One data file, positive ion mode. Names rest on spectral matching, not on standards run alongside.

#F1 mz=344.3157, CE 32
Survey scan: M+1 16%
344.315 100 C20H42NO3+ (precursor)
326.305 2 C20H40NO2+ (loss of H2O)
315.886 1
314.961 1
296.951 1
284.295 18 C18H38NO+ (loss of C2H4O2)
278.942 1
255.231 5 C16H31O2+ (loss of C4H11NO)
202.874 1
164.078 1
134.082 4 C5H12NO3+
116.071 1 C5H10NO2+
106.086 1 C4H12NO2+
88.076 22 C4H10NO+
86.072 1
85.101 1
74.060 6 C3H8NO+
71.085 1 C5H11+
57.070 2 C4H9+
56.050 1 C3H6N+
Best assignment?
Likely formula C20H41NO3 ([M+H]+, ion C20H42NO3+). (p = 0.90). Retention time: 14.2 min.

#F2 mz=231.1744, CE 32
231.175 100 C16H23O+ (precursor)
217.035 2
213.163 7 C16H21+ (loss of H2O)
203.180 2 C15H23+ (loss of CO)
189.164 5 C14H21+ (loss of C2H2O)
189.128 1 C13H17O+ (loss of C3H6)
187.147 6
187.010 1
184.953 1
175.148 2 C13H19+ (loss of C3H4O)
175.112 2 C12H15O+ (loss of C4H8)
171.117 3 C13H15+ (loss of C3H8O)
161.132 1 C12H17+ (loss of C4H6O)
161.096 3 C11H13O+ (loss of C5H10)
157.101 3 C12H13+ (loss of C4H10O)
147.117 2 C11H15+ (loss of C5H8O)
147.080 18 C10H11O+ (loss of C6H12)
145.101 2 C11H13+ (loss of C5H10O)
143.087 3
133.101 4 C10H13+ (loss of C6H10O)
131.086 3 C10H11+
129.070 4 C10H9+
119.086 4 C9H11+
117.070 2 C9H9+
105.070 5 C8H9+
95.086 1 C7H11+
91.054 3 C7H7+
84.959 2
Which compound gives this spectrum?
Ion formula C16H23O+; adduct and structure open. (p = 1.00). Retention time: 13.9 min.

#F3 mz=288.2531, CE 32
270.282 14
241.988 3
227.201 10 C14H27O2+ (loss of C2H7NO)
106.086 100 C4H12NO2+
102.092 5
88.076 61 C4H10NO+
85.101 7 C6H13+
72.067 4
71.086 15 C5H11+
70.065 16 C4H8N+
57.070 18 C4H9+
What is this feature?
[M+H]+ of Lauryl diethanolamide (C16H33NO3); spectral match. CCCCCCCCCCCC(=O)N(CCO)CCO Chain, branch and double-bond positions are not determined. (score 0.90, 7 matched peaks). Retention time: 14.1 min.

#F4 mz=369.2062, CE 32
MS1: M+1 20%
369.206 100 C23H29O4+ (precursor)
351.196 65 C23H27O3+ (loss of H2O)
333.184 19
323.201 31 C22H27O2+ (loss of CH2O2)
309.185 10 C21H25O2+ (loss of C2H4O2)
305.191 13 C22H25O+ (loss of CH2O2 + H2O)
295.207 4 C21H27O+ (loss of C2H2O3)
291.174 5 C21H23O+ (loss of C2H6O3)
285.149 8 C18H21O3+ (loss of C5H8O)
267.144 7
255.139 10
253.122 4 C17H17O2+
239.144 5 C17H19O+
235.112 4 C17H15O+
227.147 7
225.130 6
207.118 4
201.128 4 C14H17O+
193.101 5 C15H13+
185.096 4 C13H13O+
183.081 6 C13H11O+
181.102 4 C14H13+
171.080 6 C12H11O+
169.064 5 C12H9O+
159.080 4 C11H11O+
157.065 4 C11H9O+
129.069 5 C10H9+
67.054 4 C5H7+
Which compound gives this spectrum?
Ion formula C23H29O4+; adduct and structure open. (p = 0.96). Retention time: 13.8 min.

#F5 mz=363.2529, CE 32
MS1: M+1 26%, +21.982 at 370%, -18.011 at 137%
363.252 19 C22H35O4+ (precursor)
345.243 100 C22H33O3+ (loss of H2O)
327.232 67 C22H31O2+ (loss of 2 H2O)
309.222 21 C22H29O+ (loss of 3 H2O)
291.211 7 C22H27+ (loss of H8O4)
247.171 20
239.143 8
235.169 11 C15H23O2+
229.160 18
215.143 11 C15H19O+
213.128 33
195.116 18 C15H15+
185.133 17 C14H17+
171.116 8 C13H15+
159.081 8 C11H11O+
147.080 9 C10H11O+
143.086 7 C11H11+
135.081 9 C9H11O+
133.065 8 C9H9O+
121.065 9 C8H9O+
119.086 13 C9H11+
117.070 12 C9H9+
105.070 14 C8H9+
99.081 19 C6H11O+
93.069 7 C7H9+
91.055 8 C7H7+
83.085 14 C6H11+
71.086 17 C5H11+
What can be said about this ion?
Ion formula C22H35O4+; adduct and structure open. (p = 1.00). Retention time: 13.8 min.

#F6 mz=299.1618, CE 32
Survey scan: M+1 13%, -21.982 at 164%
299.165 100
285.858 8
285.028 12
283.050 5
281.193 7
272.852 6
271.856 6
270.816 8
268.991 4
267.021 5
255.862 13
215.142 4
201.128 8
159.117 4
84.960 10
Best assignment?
No confident match or formula. Retention time: 13.9 min.

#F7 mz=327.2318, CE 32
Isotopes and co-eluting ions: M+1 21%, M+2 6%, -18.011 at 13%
327.232 100 C22H31O2+ (precursor)
309.222 21 C22H29O+ (loss of H2O)
233.036 5
229.159 9 C16H21O+ (loss of C6H10O)
215.143 52 C15H19O+
213.126 7
203.143 8 C14H19O+
173.133 4 C13H17+
173.096 5 C12H13O+
159.081 16 C11H11O+
155.086 5 C12H11+
147.081 6 C10H11O+
145.065 7 C10H9O+
143.085 5 C11H11+
137.096 8 C9H13O+
133.065 8 C9H9O+
131.085 9 C10H11+
129.070 7 C10H9+
119.086 9 C9H11+
117.070 8 C9H9+
105.070 10 C8H9+
98.984 11
95.086 5 C7H11+
93.070 6 C7H9+
91.054 8 C7H7+
83.086 5 C6H11+
79.054 4 C6H7+
67.055 5 C5H7+
Which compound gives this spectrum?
Ion formula C22H31O2+; adduct and structure open. (p = 1.00) May be an in-source fragment of F5. Retention time: 13.8 min.

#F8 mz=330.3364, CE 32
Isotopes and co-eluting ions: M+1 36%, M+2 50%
330.336 100 C20H44NO2+ (precursor)
316.052 1
312.325 4 C20H42NO+ (loss of H2O)
302.256 1
299.154 1
270.800 1
174.991 1
106.086 4
105.069 1
102.091 1
98.984 4
88.076 6
85.101 1 C6H13+
71.085 1 C5H11+
70.065 3
57.070 1 C4H9+
Annotation?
Ion formula C20H44NO2+; adduct and structure open. (p = 1.00). Retention time: 14.0 min.

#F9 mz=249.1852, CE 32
249.185 22 C16H25O2+ (precursor)
220.906 7
202.985 3
202.895 7
188.968 4
176.120 11 C12H16O+•
174.900 2
170.956 3
161.096 100 C11H13O+ (loss of C5H12O)
156.890 2
150.068 8
133.065 4
79.054 2
Annotation?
Ion formula C16H25O2+; adduct and structure open. (p = 0.96). Retention time: 14.2 min.

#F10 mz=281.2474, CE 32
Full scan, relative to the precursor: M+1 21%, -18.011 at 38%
281.246 23 C18H33O2+ (precursor)
263.237 49 C18H31O+ (loss of H2O)
245.227 56 C18H29+ (loss of 2 H2O)
179.143 22 C12H19O+
175.148 22
165.128 23 C11H17O+
161.133 40
151.111 26 C10H15O+
147.117 45 C11H15+
135.117 21 C10H15+
133.101 48 C10H13+
123.117 31 C9H15+
121.102 27 C9H13+
119.086 30 C9H11+
111.117 45 C8H15+
109.101 64 C8H13+
107.087 28 C8H11+
105.070 21 C8H9+
97.101 88 C7H13+
95.086 86 C7H11+
93.070 22 C7H9+
83.086 100 C6H11+
81.070 78 C6H9+
71.086 26 C5H11+
69.070 99 C5H9+
67.054 30 C5H7+
57.070 40 C4H9+
55.055 38 C4H7+
Annotation?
Ion formula C18H33O2+; adduct and structure open. Likely class: Fatty Acyls. (p = 1.00). Retention time: 14.3 min.

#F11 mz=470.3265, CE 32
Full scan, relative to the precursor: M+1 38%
470.327 89 C29H44NO4+ (precursor)
455.907 3
411.260 4
407.842 3
303.278 3
203.880 4
183.066 4
145.102 4
144.102 4 C7H14NO2+
133.102 4 C10H13+
131.106 3
131.085 8 C10H11+
129.071 3
121.101 4 C9H13+
119.085 4
117.070 8 C9H9+
109.101 4
107.086 5 C8H11+
105.070 7 C8H9+
95.085 6 C7H11+
93.069 8 C7H9+
91.054 10 C7H7+
85.029 100 C4H5O2+
81.070 9 C6H9+
80.948 5
79.054 8 C6H7+
67.054 9 C5H7+
60.081 5 C3H10N+
What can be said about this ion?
Ion formula C29H44NO4+; adduct and structure open. (p = 0.99). Retention time: 14.2 min.

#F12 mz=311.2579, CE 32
296.920 31
293.206 43
279.232 100 C18H31O2+ (loss of CH4O)
261.216 23
247.206 27 C17H27O+ (loss of C2H8O2)
236.876 29
225.044 63
218.869 40
208.886 32
153.128 36 C10H17O+
137.096 22 C9H13O+
135.117 37 C10H15+
125.097 24 C8H13O+
109.101 42 C8H13+
107.085 26 C8H11+
97.923 22
95.086 56 C7H11+
93.070 27 C7H9+
84.960 56
83.086 30 C6H11+
81.070 41 C6H9+
80.948 76
69.070 28 C5H9+
57.070 36 C4H9+
Annotation?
Ion formula C19H35O3+; adduct and structure open. (p = 0.94). Retention time: 14.2 min.
Structure candidates for C19H34O3 [M+H]+, most likely first: 39% S-Methoprene, COC(C)(C)CCCC(C)CC=CC(C)=CC(=O)OC(C)C; 6% 3-oxo-2-pentylcyclopentane-1-octanoic acid methyl ester, CCCCCC1C(=O)CCC1CCCCCCCC(=O)OC; 55% none of these

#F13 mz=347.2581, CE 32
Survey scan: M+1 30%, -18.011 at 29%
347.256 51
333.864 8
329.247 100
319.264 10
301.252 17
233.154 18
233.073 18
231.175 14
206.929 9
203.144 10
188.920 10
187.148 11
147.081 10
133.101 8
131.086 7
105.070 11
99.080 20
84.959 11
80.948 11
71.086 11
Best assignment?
Not annotated. Retention time: 14.0 min.

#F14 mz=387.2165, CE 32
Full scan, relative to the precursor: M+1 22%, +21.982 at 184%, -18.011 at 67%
369.207 100 C23H29O4+ (loss of H2O)
351.196 87 C23H27O3+ (loss of 2 H2O)
341.217 22
333.185 20 C23H25O2+ (loss of 3 H2O)
323.201 39 C22H27O2+ (loss of CH2O2 + H2O)
313.184 10
309.182 13
305.190 21 C22H25O+ (loss of CH6O4)
291.177 8
285.147 9
255.137 19 C17H19O2+
241.120 7
227.144 12 C16H19O+
225.129 8
213.129 8
207.118 7 C16H15+
201.128 6 C14H17O+
199.077 7
183.116 7
181.101 7 C14H13+
171.081 7 C12H11O+
169.067 6
159.081 8 C11H11O+
134.008 8
129.071 6
121.066 6
85.029 15 C4H5O2+
80.947 7
What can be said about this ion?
Ion formula C23H31O5+; adduct and structure open. (p = 1.00). Retention time: 13.9 min.

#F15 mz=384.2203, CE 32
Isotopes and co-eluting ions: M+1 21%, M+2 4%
384.220 100 C20H34NO4S+ (precursor)
338.215 46 C19H32NO2S+ (loss of CH2O2)
310.183 47 C17H28NO2S+ (loss of C3H6O2)
306.189 3 C18H28NOS+ (loss of C2H6O3)
264.178 11 C16H26NS+
206.190 2
206.048 6 C7H12NO4S+
189.164 10 C14H21+
163.148 2 C12H19+
160.043 4 C6H10NO2S+
146.026 3 C5H8NO2S+
133.102 4 C10H13+
132.012 42 C4H6NO2S+
131.016 2 C5H7O2S+
130.086 16 C6H12NO2+
119.086 7 C9H11+
109.102 3 C8H13+
107.086 3 C8H11+
105.070 5 C8H9+
102.055 2 C4H8NO2+
95.086 5 C7H11+
93.070 4 C7H9+
91.055 4 C7H7+
86.006 8 C3H4NS+
81.070 5 C6H9+
79.054 3 C6H7+
69.070 4 C5H9+
67.054 4 C5H7+
Annotation?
Likely formula C20H33NO4S ([M+H]+, ion C20H34NO4S+). (p = 0.96). Retention time: 13.8 min.

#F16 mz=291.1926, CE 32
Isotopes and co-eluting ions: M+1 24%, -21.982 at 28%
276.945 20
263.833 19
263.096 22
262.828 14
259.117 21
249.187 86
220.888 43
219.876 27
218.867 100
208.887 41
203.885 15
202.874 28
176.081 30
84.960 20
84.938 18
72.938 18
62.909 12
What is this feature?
No confident match or formula. Retention time: 14.1 min.

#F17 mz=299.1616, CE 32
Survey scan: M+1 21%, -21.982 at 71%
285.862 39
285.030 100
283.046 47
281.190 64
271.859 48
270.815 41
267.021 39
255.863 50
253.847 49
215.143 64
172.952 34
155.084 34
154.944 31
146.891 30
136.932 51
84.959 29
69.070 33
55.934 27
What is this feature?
No annotation. Retention time: 14.1 min.

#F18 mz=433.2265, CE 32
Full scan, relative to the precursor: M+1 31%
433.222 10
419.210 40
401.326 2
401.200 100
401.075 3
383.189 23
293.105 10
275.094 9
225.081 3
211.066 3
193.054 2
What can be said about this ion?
Unassigned. Retention time: 13.8 min.

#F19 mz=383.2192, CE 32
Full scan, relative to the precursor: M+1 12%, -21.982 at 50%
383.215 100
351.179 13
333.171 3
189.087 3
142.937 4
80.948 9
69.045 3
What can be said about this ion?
No annotation. Retention time: 14.1 min.

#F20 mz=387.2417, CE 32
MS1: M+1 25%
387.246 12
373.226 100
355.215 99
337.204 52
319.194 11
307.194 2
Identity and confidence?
No annotation. Retention time: 14.3 min.

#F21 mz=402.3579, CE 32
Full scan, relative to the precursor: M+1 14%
402.358 37 C23H48NO4+ (precursor)
283.263 100 C18H35O2+
57.070 3
Annotation?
Ion formula C23H48NO4+; adduct and structure open. (p = 0.99). Retention time: 14.2 min.
Structure candidates for C23H48NO4 [M]+, most likely first: 37% 2-hexadecanoyloxyethyl-bis(2-hydroxyethyl)-methylazanium, CCCCCCCCCCCCCCCC(=O)OCC[N+](C)(CCO)CCO; 63% none of these

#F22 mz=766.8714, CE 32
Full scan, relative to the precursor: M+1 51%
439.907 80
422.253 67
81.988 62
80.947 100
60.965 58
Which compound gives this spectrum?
Not annotated. Retention time: 14.1 min.

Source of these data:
Species: Homo sapiens
Mass spectrometer: Thermo Q Exactive HF-X Orbitrap
Preparation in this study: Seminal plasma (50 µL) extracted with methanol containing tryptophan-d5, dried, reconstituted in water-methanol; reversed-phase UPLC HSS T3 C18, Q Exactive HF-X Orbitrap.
Birth outcome: Not-live birth
Clinical group: low semen quality
Material: seminal plasma
Run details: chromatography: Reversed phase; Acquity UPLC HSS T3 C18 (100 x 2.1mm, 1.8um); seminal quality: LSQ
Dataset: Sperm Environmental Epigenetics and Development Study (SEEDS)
